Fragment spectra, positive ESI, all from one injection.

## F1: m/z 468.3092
(339.289, 100) [C21H39O3+];
(265.252, 3);
(169.026, 41) [C4H10O5P+];
(149.132, 3);
(135.117, 6) [C10H15+];
(121.101, 6) [C9H13+];
(113.000, 16) [CH6O4P+];
(109.101, 6) [C8H13+];
(107.086, 3);
(97.101, 6) [C7H13+];
(95.086, 11) [C7H11+];
(93.070, 4) [C7H9+];
(83.086, 8) [C6H11+];
(81.070, 7) [C6H9+]
C22H47NO7P+; most likely C22H43O7P as [M+NH4]+. No structure assigned. Likely class: Glycerophospholipids. Retention 5.4 min.
Structure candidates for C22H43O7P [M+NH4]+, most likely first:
- CCCCCCCCC=CCCCCCCCC(=O)OCC(O)COP(=O)(O)OC, p=0.49
- CCCCCCCCC=CCCCCCCCC(=O)OC(CO)COP(=O)(O)OC, p=0.07
- something else, p=0.44

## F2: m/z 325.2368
(293.212, 15) [C18H29O3+ (CH4O lost)];
(275.200, 39) [C18H27O2+ (CH6O2 lost)];
(257.190, 18) [C18H25O+ (CH8O3 lost)];
(247.205, 9) [C17H27O+ (C2H6O3 lost)];
(239.181, 8) [C18H23+ (CH10O4 lost)];
(191.143, 11) [C13H19O+];
(177.128, 18) [C12H17O+];
(167.107, 5) [C10H15O2+];
(163.112, 9) [C11H15O+];
(159.117, 9) [C12H15+];
(151.112, 28) [C10H15O+];
(149.096, 9) [C10H13O+];
(147.117, 8) [C11H15+];
(145.101, 10) [C11H13+];
(137.096, 16) [C9H13O+];
(135.117, 8) [C10H15+];
(135.081, 12) [C9H11O+];
(133.101, 14) [C10H13+];
(131.085, 9) [C10H11+];
(125.096, 100) [C8H13O+];
(123.080, 10) [C8H11O+];
(121.101, 15) [C9H13+];
(121.065, 4) [C8H9O+];
(119.085, 14) [C9H11+];
(109.101, 13) [C8H13+];
(107.085, 20) [C8H11+];
(107.049, 10) [C7H7O+];
(105.070, 12) [C8H9+];
(97.101, 15) [C7H13+];
(95.085, 28) [C7H11+];
(95.049, 11) [C6H7O+];
(93.070, 20) [C7H9+];
(91.054, 13) [C7H7+];
(83.086, 5) [C6H11+];
(81.070, 25) [C6H9+];
(79.054, 16) [C6H7+]
C19H33O4+; most likely C19H32O4 as [M+H]+. No structure assigned. Retention 5.4 min.

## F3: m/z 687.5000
(575.504, 100) [C37H67O4+];
(313.273, 4) [C19H37O3+];
(263.237, 4) [C18H31O+];
(239.237, 3);
(169.026, 10) [C4H10O5P+];
(149.133, 4);
(133.101, 3);
(123.117, 11) [C9H15+];
(121.101, 4);
(119.085, 3);
(113.000, 4);
(109.101, 18) [C8H13+];
(107.085, 5) [C8H11+];
(97.101, 8) [C7H13+];
(95.085, 31) [C7H11+];
(93.070, 10) [C7H9+];
(85.101, 9) [C6H13+];
(83.086, 15) [C6H11+];
(81.070, 36) [C6H9+]
C38H72O8P+; most likely C38H71O8P as [M+H]+. No structure assigned. Retention 5.5 min.
Structure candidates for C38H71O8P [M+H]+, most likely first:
- CCCCCC=CCC=CCCCCCCCC(=O)OC(COC(=O)CCCCCCCCCCCCCCC)COP(=O)(O)OC, p=0.30
- CCCCCC=CCC=CCCCCCCCC(=O)OCC(COP(=O)(O)OC)OC(=O)CCCCCCCCCCCCCCC (in silico), p=0.05
- something else, p=0.65

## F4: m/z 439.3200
(439.321, 69) [C29H43O3+ precursor];
(421.307, 11);
(333.243, 12) [C21H33O3+];
(315.232, 9) [C21H31O2+];
(301.179, 29) [C19H25O3+];
(297.221, 33) [C21H29O+];
(283.169, 7) [C19H23O2+];
(231.138, 24) [C15H19O2+];
(219.138, 28) [C14H19O2+];
(217.123, 40) [C14H17O2+];
(213.128, 10) [C15H17O+];
(203.143, 6) [C14H19O+];
(195.101, 35) [C11H15O3+];
(177.091, 55) [C11H13O2+];
(171.117, 7) [C13H15+];
(161.096, 7) [C11H13O+];
(149.096, 10) [C10H13O+];
(135.080, 8) [C9H11O+];
(121.101, 7) [C9H13+];
(119.086, 5) [C9H11+];
(109.101, 9) [C8H13+];
(109.064, 5) [C7H9O+];
(107.085, 10) [C8H11+];
(97.101, 26) [C7H13+];
(95.086, 7) [C7H11+];
(83.086, 100) [C6H11+];
(81.070, 12) [C6H9+];
(77.886, 4)
Tentative composition C29H43O3+. Retention 5.5 min.

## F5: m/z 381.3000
(381.300, 3) [C23H41O4+ precursor];
(363.289, 55) [C23H39O3+ (H2O lost)];
(349.274, 100) [C22H37O3+ (CH4O lost)];
(331.263, 70) [C22H35O2+ (CH6O2 lost)];
(321.278, 8) [C21H37O2+ (C2H4O2 lost)];
(303.268, 24) [C21H35O+ (C2H6O3 lost)];
(293.283, 8) [C20H37O+ (C3H4O3 lost)];
(293.211, 16) [C18H29O3+ (C5H12O lost)];
(251.201, 21) [C16H27O2+];
(191.143, 4) [C13H19O+];
(189.163, 4);
(179.143, 45) [C12H19O+];
(161.132, 4) [C12H17+];
(153.127, 5) [C10H17O+];
(149.133, 5) [C11H17+];
(149.096, 3);
(147.117, 4);
(135.117, 5) [C10H15+];
(135.081, 3);
(133.101, 9) [C10H13+];
(123.117, 3);
(123.080, 17) [C8H11O+];
(121.101, 6) [C9H13+];
(119.086, 5) [C9H11+];
(109.101, 7) [C8H13+];
(107.086, 7) [C8H11+];
(105.070, 3);
(99.080, 13) [C6H11O+];
(95.086, 11) [C7H11+];
(93.070, 4) [C7H9+];
(83.086, 4) [C6H11+];
(81.070, 9) [C6H9+]
Composition C23H41O4+; not identified further. Retention 5.5 min.

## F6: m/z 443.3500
(443.352, 100) [C29H47O3+ precursor];
(425.341, 63) [C29H45O2+ (H2O lost)];
(327.232, 17) [C22H31O2+];
(313.252, 15) [C22H33O+];
(313.215, 17) [C21H29O2+];
(303.195, 33) [C19H27O3+];
(287.200, 16) [C19H27O2+];
(285.185, 60) [C19H25O2+];
(271.169, 15) [C18H23O2+];
(267.175, 14);
(261.148, 58) [C16H21O3+];
(257.190, 21) [C18H25O+];
(247.132, 18) [C15H19O3+];
(243.139, 13) [C16H19O2+];
(239.179, 30) [C18H23+];
(233.154, 18) [C15H21O2+];
(215.143, 28) [C15H19O+];
(207.137, 14) [C13H19O2+];
(201.127, 52) [C14H17O+];
(191.107, 16) [C12H15O2+];
(175.112, 10) [C12H15O+];
(173.096, 36) [C12H13O+];
(159.081, 25) [C11H11O+];
(149.060, 13) [C9H9O2+];
(145.101, 19) [C11H13+];
(131.085, 9) [C10H11+];
(123.117, 13) [C9H15+];
(121.065, 20) [C8H9O+];
(109.101, 23) [C8H13+];
(105.070, 14) [C8H9+];
(97.101, 12) [C7H13+];
(95.086, 23) [C7H11+];
(93.070, 15) [C7H9+];
(85.101, 15) [C6H13+];
(83.086, 20) [C6H11+];
(81.070, 15) [C6H9+]
Composition C29H47O3+; not identified further. Retention 5.5 min.

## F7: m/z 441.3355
(441.336, 100) [C29H45O3+ precursor];
(423.325, 37) [C29H43O2+ (H2O lost)];
(405.313, 11) [C29H41O+ (2 H2O lost)];
(357.242, 15) [C23H33O3+ (C6H12 lost)];
(339.232, 31) [C23H31O2+];
(325.215, 10) [C22H29O2+];
(315.232, 15) [C21H31O2+];
(303.192, 10);
(301.180, 27) [C19H25O3+];
(285.185, 51) [C19H25O2+];
(275.164, 12) [C17H23O3+];
(267.174, 11) [C19H23O+];
(245.153, 12) [C16H21O2+];
(239.179, 11) [C18H23+];
(235.169, 12) [C15H23O2+];
(227.143, 12) [C16H19O+];
(215.143, 13) [C15H19O+];
(213.128, 10) [C15H17O+];
(205.195, 16) [C15H25+];
(201.128, 12) [C14H17O+];
(199.148, 11) [C15H19+];
(173.096, 32) [C12H13O+];
(159.080, 15) [C11H11O+];
(157.101, 12) [C12H13+];
(145.101, 18) [C11H13+];
(135.117, 13) [C10H15+];
(121.101, 46) [C9H13+];
(121.065, 12) [C8H9O+];
(109.101, 22) [C8H13+];
(107.085, 39) [C8H11+];
(105.070, 11) [C8H9+];
(97.101, 18) [C7H13+];
(95.086, 28) [C7H11+];
(93.070, 28) [C7H9+];
(83.086, 88) [C6H11+];
(81.070, 23) [C6H9+]
Composition C29H45O3+; not identified further. Retention 5.6 min.

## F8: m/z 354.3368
(354.337, 21) [C22H44NO2+ precursor];
(336.325, 24) [C22H42NO+ (H2O lost)];
(319.299, 58) [C22H39O+ (H2O + NH3 lost)];
(301.289, 34) [C22H37+ (2 H2O + NH3 lost)];
(212.201, 9) [C13H26NO+];
(203.180, 9);
(193.158, 12) [C13H21O+];
(189.165, 9) [C14H21+];
(175.147, 17) [C13H19+];
(161.133, 17) [C12H17+];
(151.148, 10) [C11H19+];
(151.112, 10) [C10H15O+];
(149.133, 12) [C11H17+];
(147.116, 23) [C11H15+];
(139.112, 9) [C9H15O+];
(137.132, 14) [C10H17+];
(135.117, 32) [C10H15+];
(133.101, 28) [C10H13+];
(125.132, 12) [C9H17+];
(125.096, 11) [C8H13O+];
(123.117, 27) [C9H15+];
(121.101, 34) [C9H13+];
(119.086, 14) [C9H11+];
(111.117, 45) [C8H15+];
(111.080, 10) [C7H11O+];
(109.101, 53) [C8H13+];
(107.086, 16) [C8H11+];
(105.070, 8) [C8H9+];
(100.076, 9) [C5H10NO+];
(97.101, 100) [C7H13+];
(97.065, 9) [C6H9O+];
(95.086, 84) [C7H11+];
(93.070, 17) [C7H9+];
(85.101, 14) [C6H13+];
(83.086, 88) [C6H11+];
(81.070, 76) [C6H9+]
Composition C22H44NO2+; not identified further. Retention 5.7 min.

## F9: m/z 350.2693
(350.270, 100) [C21H36NO3+ precursor];
(332.259, 15) [C21H34NO2+ (H2O lost)];
(292.227, 15) [C18H30NO2+ (C3H6O lost)];
(252.196, 29) [C15H26NO2+ (C6H10O lost)];
(240.160, 5) [C13H22NO3+];
(238.181, 2) [C14H24NO2+];
(220.169, 3) [C14H22NO+];
(212.165, 33) [C12H22NO2+];
(180.139, 5) [C11H18NO+];
(164.144, 7) [C11H18N+];
(152.107, 6) [C9H14NO+];
(147.117, 5) [C11H15+];
(145.101, 5) [C11H13+];
(136.112, 6) [C9H14N+];
(135.117, 5) [C10H15+];
(133.101, 3) [C10H13+];
(131.086, 2) [C10H11+];
(124.112, 14) [C8H14N+];
(121.101, 3) [C9H13+];
(119.086, 5) [C9H11+];
(112.076, 8) [C6H10NO+];
(110.096, 3) [C7H12N+];
(109.101, 5) [C8H13+];
(107.086, 16) [C8H11+];
(105.070, 8) [C8H9+];
(96.081, 6) [C6H10N+];
(95.086, 12) [C7H11+];
(94.065, 16) [C6H8N+];
(93.070, 7) [C7H9+];
(91.054, 8) [C7H7+];
(84.081, 19) [C5H10N+];
(84.045, 4) [C4H6NO+];
(83.086, 2) [C6H11+];
(82.065, 6) [C5H8N+];
(81.070, 13) [C6H9+];
(79.054, 13) [C6H7+]
Composition C21H36NO3+; not identified further. Retention 5.8 min.

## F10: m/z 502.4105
(467.374, 49) [C28H51O5+ (H2O + NH3 lost)];
(313.274, 100) [C19H37O3+];
(239.238, 3);
(229.144, 85) [C12H21O4+];
(173.117, 26) [C9H17O3+];
(155.107, 11) [C9H15O2+];
(137.096, 4);
(119.086, 4) [C9H11+];
(109.101, 53) [C8H13+];
(97.101, 3);
(95.086, 12) [C7H11+];
(85.101, 8) [C6H13+];
(83.086, 8) [C6H11+];
(81.070, 8) [C6H9+]
Composition C28H56NO6+; not identified further. Retention 5.9 min.

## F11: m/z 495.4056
(477.394, 100) [C30H53O4+ (H2O lost)];
(445.368, 30) [C29H49O3+ (CH6O2 lost)];
(417.374, 9) [C28H49O2+ (C2H6O3 lost)];
(385.359, 5);
(347.331, 11) [C24H43O+];
(177.092, 8) [C11H13O2+];
(142.902, 4);
(139.076, 61) [C8H11O2+];
(127.075, 38) [C7H11O2+];
(125.060, 6) [C7H9O2+];
(85.102, 5) [C6H13+];
(83.086, 5) [C6H11+];
(81.070, 5) [C6H9+];
(81.046, 4)
C30H55O5+; most likely C30H54O5 as [M+H]+. No structure assigned. Retention 6.0 min.

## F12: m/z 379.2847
(361.275, 57) [C23H37O3+ (H2O lost)];
(347.258, 100) [C22H35O3+ (CH4O lost)];
(338.342, 15);
(329.248, 61) [C22H33O2+ (CH6O2 lost)];
(319.264, 14) [C21H35O2+ (C2H4O2 lost)];
(301.253, 12) [C21H33O+ (C2H6O3 lost)];
(291.267, 12) [C20H35O+ (C3H4O3 lost)];
(291.195, 14) [C18H27O3+ (C5H12O lost)];
(257.204, 3);
(256.264, 6);
(177.128, 16) [C12H17O+];
(175.149, 4);
(159.116, 6) [C12H15+];
(153.128, 8) [C10H17O+];
(149.133, 5) [C11H17+];
(149.096, 6) [C10H13O+];
(147.117, 7) [C11H15+];
(145.101, 5) [C11H13+];
(135.117, 6) [C10H15+];
(135.081, 14) [C9H11O+];
(133.101, 5) [C10H13+];
(123.117, 3);
(123.081, 4) [C8H11O+];
(121.101, 4) [C9H13+];
(119.086, 5) [C9H11+];
(109.102, 5) [C8H13+];
(109.065, 4);
(107.085, 6) [C8H11+];
(97.065, 34) [C6H9O+];
(95.086, 13) [C7H11+];
(93.070, 3);
(81.070, 5) [C6H9+];
(76.875, 3)
Composition C23H39O4+; not identified further. Retention 6.0 min.

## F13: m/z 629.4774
(611.468, 29) [C39H63O5+ (H2O lost)];
(349.240, 4);
(337.273, 58) [C21H37O3+];
(275.200, 23) [C18H27O2+];
(219.175, 100) [C15H23O+];
(185.133, 3);
(159.117, 6) [C12H15+];
(147.116, 5) [C11H15+];
(145.101, 4);
(135.117, 5) [C10H15+];
(133.101, 14) [C10H13+];
(131.086, 5) [C10H11+];
(121.101, 5) [C9H13+];
(119.085, 11) [C9H11+];
(109.101, 11) [C8H13+];
(107.086, 14) [C8H11+];
(105.070, 12) [C8H9+];
(95.085, 17) [C7H11+];
(93.070, 16) [C7H9+];
(91.054, 15) [C7H7+];
(81.070, 26) [C6H9+];
(79.054, 5) [C6H7+]
Ion C39H65O6+; neutral C39H64O6, RDBE 8; structure open. Retention 6.2 min.

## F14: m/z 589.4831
(571.477, 6);
(557.153, 5);
(460.701, 5);
(449.702, 5);
(333.242, 38) [C21H33O3+];
(315.231, 7) [C21H31O2+];
(313.274, 94) [C19H37O3+];
(259.206, 100) [C18H27O+];
(241.196, 31) [C18H25+];
(231.211, 6) [C17H27+];
(199.149, 9) [C15H19+];
(185.133, 9) [C14H17+];
(171.117, 22) [C13H15+];
(161.132, 34) [C12H17+];
(159.117, 22) [C12H15+];
(157.102, 6) [C12H13+];
(149.133, 6) [C11H17+];
(147.117, 34) [C11H15+];
(145.101, 21) [C11H13+];
(137.059, 6) [C8H9O2+];
(135.117, 21) [C10H15+];
(133.101, 40) [C10H13+];
(131.086, 18) [C10H11+];
(123.116, 7) [C9H15+];
(121.101, 17) [C9H13+];
(119.085, 31) [C9H11+];
(109.101, 16) [C8H13+];
(107.085, 7) [C8H11+];
(105.070, 27) [C8H9+];
(95.086, 33) [C7H11+];
(93.070, 22) [C7H9+];
(91.054, 21) [C7H7+];
(85.101, 21) [C6H13+];
(83.086, 10) [C6H11+];
(81.070, 36) [C6H9+];
(79.055, 19) [C6H7+]
C37H65O5+; most likely C37H64O5 as [M+H]+. No structure assigned. Retention 6.4 min.

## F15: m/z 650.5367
(640.327, 6);
(615.500, 46) [C39H67O5+ (H2O + NH3 lost)];
(553.835, 6);
(513.278, 6);
(494.036, 6);
(393.403, 5);
(353.268, 34) [C21H37O4+];
(337.274, 100) [C21H37O3+];
(335.260, 6) [C21H35O3+];
(279.232, 23) [C18H31O2+];
(261.220, 10) [C18H29O+];
(232.974, 5);
(158.071, 5);
(149.133, 5) [C11H17+];
(147.117, 19) [C11H15+];
(137.133, 6) [C10H17+];
(135.117, 7) [C10H15+];
(133.101, 7) [C10H13+];
(131.086, 6) [C10H11+];
(123.117, 9) [C9H15+];
(121.101, 10) [C9H13+];
(109.101, 28) [C8H13+];
(107.085, 8) [C8H11+];
(99.080, 10) [C6H11O+];
(97.101, 5) [C7H13+];
(95.085, 39) [C7H11+];
(93.070, 19) [C7H9+];
(91.054, 7) [C7H7+];
(85.005, 4);
(83.086, 10) [C6H11+];
(81.070, 59) [C6H9+];
(79.054, 19) [C6H7+]
Composition C39H72NO6+; not identified further. Likely class: Glycerolipids. Retention 6.6 min.

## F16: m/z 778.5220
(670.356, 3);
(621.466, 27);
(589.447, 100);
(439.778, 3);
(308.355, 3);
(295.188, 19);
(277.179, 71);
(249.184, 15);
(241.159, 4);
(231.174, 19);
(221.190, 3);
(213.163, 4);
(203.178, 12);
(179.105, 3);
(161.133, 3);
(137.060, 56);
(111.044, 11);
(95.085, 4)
Not annotated. Retention 6.6 min.

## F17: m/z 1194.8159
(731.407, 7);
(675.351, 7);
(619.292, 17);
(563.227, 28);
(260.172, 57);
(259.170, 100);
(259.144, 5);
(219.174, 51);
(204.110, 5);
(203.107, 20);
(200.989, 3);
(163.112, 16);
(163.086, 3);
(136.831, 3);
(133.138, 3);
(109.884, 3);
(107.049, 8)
No annotation. Retention 6.7 min.

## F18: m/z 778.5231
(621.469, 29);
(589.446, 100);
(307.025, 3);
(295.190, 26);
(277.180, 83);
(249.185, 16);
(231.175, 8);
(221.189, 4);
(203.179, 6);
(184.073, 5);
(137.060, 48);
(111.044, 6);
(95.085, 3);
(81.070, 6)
No confident match or formula. Retention 6.7 min.

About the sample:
Species: Cucumis melo
Instrument: q-exactive
Material: stem
Treatment: untreated seeds (control)
Time: 45 days plant
Dataset: Bacterized plants 2 - control and 3610
Keywords: Bacillus, melon
